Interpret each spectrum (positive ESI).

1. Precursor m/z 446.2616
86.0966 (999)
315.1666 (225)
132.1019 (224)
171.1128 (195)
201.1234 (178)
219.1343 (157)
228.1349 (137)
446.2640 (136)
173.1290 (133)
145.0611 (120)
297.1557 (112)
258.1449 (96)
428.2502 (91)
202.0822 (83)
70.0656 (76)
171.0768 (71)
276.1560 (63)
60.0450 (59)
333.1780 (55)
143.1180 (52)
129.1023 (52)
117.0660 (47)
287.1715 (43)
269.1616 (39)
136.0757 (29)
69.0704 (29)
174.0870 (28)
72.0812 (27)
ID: C19H36N5O7+; most likely C19H35N5O7 as [M+H]+. No structure assigned. Class: Polypeptides. (p = 0.99). Retention 2.9 min.
Peak assignments: m/z 60.0450 C2H6NO+; m/z 70.0656 C4H8N+; m/z 86.0966 C5H12N+; m/z 117.0660 C4H9N2O2+; m/z 129.1023 C6H13N2O+; m/z 132.1019 C6H14NO2+; m/z 143.1180 C7H15N2O+; m/z 145.0611 C5H9N2O3+; m/z 171.0768 C7H11N2O3+; m/z 171.1128 C8H15N2O2+; m/z 173.1290 C8H17N2O2+; m/z 201.1234 C9H17N2O3+; m/z 202.0822 C7H12N3O4+; m/z 219.1343 C9H19N2O4+; m/z 228.1349 C10H18N3O3+; m/z 258.1449 C11H20N3O4+; m/z 276.1560 C11H22N3O5+; m/z 287.1715 C12H23N4O4+; m/z 297.1557 C13H21N4O4+; m/z 315.1666 C13H23N4O5+; m/z 333.1780 C13H25N4O6+; m/z 428.2502 C19H34N5O6+ loss of H2O; m/z 446.2640 C19H36N5O7+ precursor

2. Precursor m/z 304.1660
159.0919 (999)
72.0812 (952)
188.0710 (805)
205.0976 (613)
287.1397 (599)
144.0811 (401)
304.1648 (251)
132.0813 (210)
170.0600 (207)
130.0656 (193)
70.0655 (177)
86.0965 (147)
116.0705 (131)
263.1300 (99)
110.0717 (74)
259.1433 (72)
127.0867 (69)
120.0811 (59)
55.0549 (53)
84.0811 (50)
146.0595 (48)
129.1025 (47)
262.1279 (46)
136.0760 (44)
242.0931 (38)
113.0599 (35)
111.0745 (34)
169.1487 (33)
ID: C16H21N3O3, [M+H]+: Val-trp or an isomer (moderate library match). CC(C)C(N)C(=O)NC(Cc1c[nH]c2ccccc12)C(=O)O. (Carboxylic acids and derivatives). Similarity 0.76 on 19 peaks. Retention 2.9 min.
Peak assignments: m/z 55.0549 C4H7+; m/z 70.0655 C4H8N+; m/z 72.0812 C4H10N+; m/z 84.0811 C5H10N+; m/z 86.0965 C5H12N+; m/z 110.0717 C5H8N3+; m/z 116.0705 C5H10NO2+; m/z 120.0811 C8H10N+; m/z 127.0867 C6H11N2O+; m/z 129.1025 C6H13N2O+; m/z 130.0656 C9H8N+; m/z 132.0813 C9H10N+; m/z 136.0760 C8H10NO+; m/z 144.0811 C10H10N+; m/z 146.0595 C9H8NO+; m/z 159.0919 C10H11N2+; m/z 170.0600 C11H8NO+; m/z 188.0710 C11H10NO2+; m/z 205.0976 C11H13N2O2+ loss of C5H9NO; m/z 287.1397 C16H19N2O3+ loss of NH3; m/z 304.1648 C16H22N3O3+ precursor

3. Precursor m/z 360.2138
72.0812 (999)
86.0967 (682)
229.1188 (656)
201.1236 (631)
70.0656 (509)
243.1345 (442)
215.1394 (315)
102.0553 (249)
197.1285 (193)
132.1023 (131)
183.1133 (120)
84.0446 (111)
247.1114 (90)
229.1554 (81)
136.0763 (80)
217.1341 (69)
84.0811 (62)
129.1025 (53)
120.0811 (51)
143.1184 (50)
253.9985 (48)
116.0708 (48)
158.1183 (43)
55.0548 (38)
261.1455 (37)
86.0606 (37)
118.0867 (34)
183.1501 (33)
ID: C16H30N3O6+; most likely C16H29N3O6 as [M+H]+. No structure assigned. (p = 0.98). Retention 3.1 min.
Ranked candidates for C16H29N3O6 [M+H]+: 0.06 Val-Glu-Leu, CC(C)CC(NC(=O)C(CCC(=O)O)NC(=O)C(N)C(C)C)C(=O)O; 0.04 Glu-Val-Leu, CC(C)CC(NC(=O)C(NC(=O)C(N)CCC(=O)O)C(C)C)C(=O)O; 0.90 not listed
Peak assignments: m/z 70.0656 C4H8N+; m/z 72.0812 C4H10N+; m/z 84.0446 C4H6NO+; m/z 84.0811 C5H10N+; m/z 86.0967 C5H12N+; m/z 102.0553 C4H8NO2+; m/z 116.0708 C5H10NO2+; m/z 120.0811 C8H10N+; m/z 129.1025 C6H13N2O+; m/z 132.1023 C6H14NO2+; m/z 136.0763 C8H10NO+; m/z 143.1184 C7H15N2O+; m/z 158.1183 C8H16NO2+; m/z 183.1133 C9H15N2O2+; m/z 197.1285 C10H17N2O2+; m/z 201.1236 C9H17N2O3+; m/z 215.1394 C10H19N2O3+; m/z 217.1341 C13H17N2O+; m/z 229.1188 C10H17N2O4+; m/z 229.1554 C11H21N2O3+; m/z 243.1345 C11H19N2O4+

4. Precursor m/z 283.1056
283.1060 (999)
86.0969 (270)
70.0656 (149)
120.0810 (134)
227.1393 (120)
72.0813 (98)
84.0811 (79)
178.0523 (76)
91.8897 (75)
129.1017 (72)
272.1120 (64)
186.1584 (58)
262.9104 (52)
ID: cyclo(tyrosyl-prolyl), O=C1NC(Cc2ccc(O)cc2)C(=O)N2CCCC12 or a close isomer (C14H16N2O3, [M+Na]+). Class: Carboxylic acids and derivatives. This ion alone may not settle the call. (p = 0.93). Retention 3.1 min.
Peak assignments: m/z 70.0656 C4H8N+; m/z 72.0813 C4H10N+; m/z 84.0811 C5H10N+; m/z 86.0969 C5H12N+; m/z 120.0810 C8H10N+; m/z 129.1017 C6H13N2O+; m/z 283.1060 C14H16N2NaO3+ precursor

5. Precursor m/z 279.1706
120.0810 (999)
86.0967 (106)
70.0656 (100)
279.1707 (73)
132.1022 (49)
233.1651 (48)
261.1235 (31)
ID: Neutral formula C15H22N2O3 ([M+H]+); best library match H-Phe-Leu-OH, SMILES CC(C)CC(NC(=O)C(N)Cc1ccccc1)C(=O)O. Could also be Phenylalanylisoleucine (CCC(C)C(NC(=O)C(N)Cc1ccccc1)C(=O)O). (Carboxylic acids and derivatives). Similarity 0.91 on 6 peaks. Retention 3.1 min.
Peak assignments: m/z 70.0656 C4H8N+; m/z 86.0967 C5H12N+; m/z 120.0810 C8H10N+; m/z 132.1022 C6H14NO2+; m/z 233.1651 C14H21N2O+ loss of CH2O2; m/z 279.1707 C15H23N2O3+ precursor

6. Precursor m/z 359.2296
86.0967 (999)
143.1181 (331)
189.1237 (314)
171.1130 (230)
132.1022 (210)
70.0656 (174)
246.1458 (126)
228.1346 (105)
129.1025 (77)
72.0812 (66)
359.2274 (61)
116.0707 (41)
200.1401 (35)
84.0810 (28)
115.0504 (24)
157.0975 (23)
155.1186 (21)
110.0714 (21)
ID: C16H31N4O5+; most likely C16H30N4O5 as [M+H]+. No structure assigned. Class: Polypeptides. (p = 0.98). Retention 3.2 min.
Peak assignments: m/z 70.0656 C4H8N+; m/z 72.0812 C4H10N+; m/z 86.0967 C5H12N+; m/z 116.0707 C5H10NO2+; m/z 129.1025 C6H13N2O+; m/z 132.1022 C6H14NO2+; m/z 143.1181 C7H15N2O+; m/z 171.1130 C8H15N2O2+; m/z 189.1237 C8H17N2O3+; m/z 228.1346 C10H18N3O3+; m/z 246.1458 C10H20N3O4+; m/z 359.2274 C16H31N4O5+ precursor

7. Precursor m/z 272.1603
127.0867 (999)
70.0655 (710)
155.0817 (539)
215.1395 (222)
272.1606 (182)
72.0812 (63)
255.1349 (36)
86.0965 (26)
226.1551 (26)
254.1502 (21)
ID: The ion is C12H22N3O4+. Class: Polypeptides. (p = 1.00). Retention 3.3 min.
Peak assignments: m/z 70.0655 C4H8N+; m/z 72.0812 C4H10N+; m/z 127.0867 C6H11N2O+; m/z 155.0817 C7H11N2O2+; m/z 215.1395 C10H19N2O3+ loss of C2H3NO; m/z 272.1606 C12H22N3O4+ precursor

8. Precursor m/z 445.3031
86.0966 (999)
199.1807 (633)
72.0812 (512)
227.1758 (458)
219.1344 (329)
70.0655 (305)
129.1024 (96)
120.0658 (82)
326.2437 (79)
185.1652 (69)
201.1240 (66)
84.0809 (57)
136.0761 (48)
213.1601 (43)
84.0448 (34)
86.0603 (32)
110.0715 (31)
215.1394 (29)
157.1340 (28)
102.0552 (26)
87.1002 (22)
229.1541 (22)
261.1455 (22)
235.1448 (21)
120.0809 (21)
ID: C21H41N4O6+; most likely C21H40N4O6 as [M+H]+. No structure assigned. (p = 0.96). Retention 3.6 min.
Peak assignments: m/z 70.0655 C4H8N+; m/z 72.0812 C4H10N+; m/z 84.0809 C5H10N+; m/z 86.0966 C5H12N+; m/z 120.0658 C4H10NO3+; m/z 129.1024 C6H13N2O+; m/z 136.0761 C8H10NO+; m/z 185.1652 C10H21N2O+; m/z 199.1807 C11H23N2O+; m/z 201.1240 C9H17N2O3+; m/z 213.1601 C11H21N2O2+; m/z 219.1344 C9H19N2O4+; m/z 227.1758 C12H23N2O2+; m/z 326.2437 C17H32N3O3+

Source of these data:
MS platform: Q Exactive
Study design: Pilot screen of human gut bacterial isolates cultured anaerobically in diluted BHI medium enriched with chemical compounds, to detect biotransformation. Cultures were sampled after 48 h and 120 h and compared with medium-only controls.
Run details: extract: methanol-water (1:1); setting: anaerobic culture; run type: medium control; method: C18 reverse phase, positive mode, Q Exactive; medium: diluted BHI (5x) with added chemical compounds; time: 120 h
Dataset: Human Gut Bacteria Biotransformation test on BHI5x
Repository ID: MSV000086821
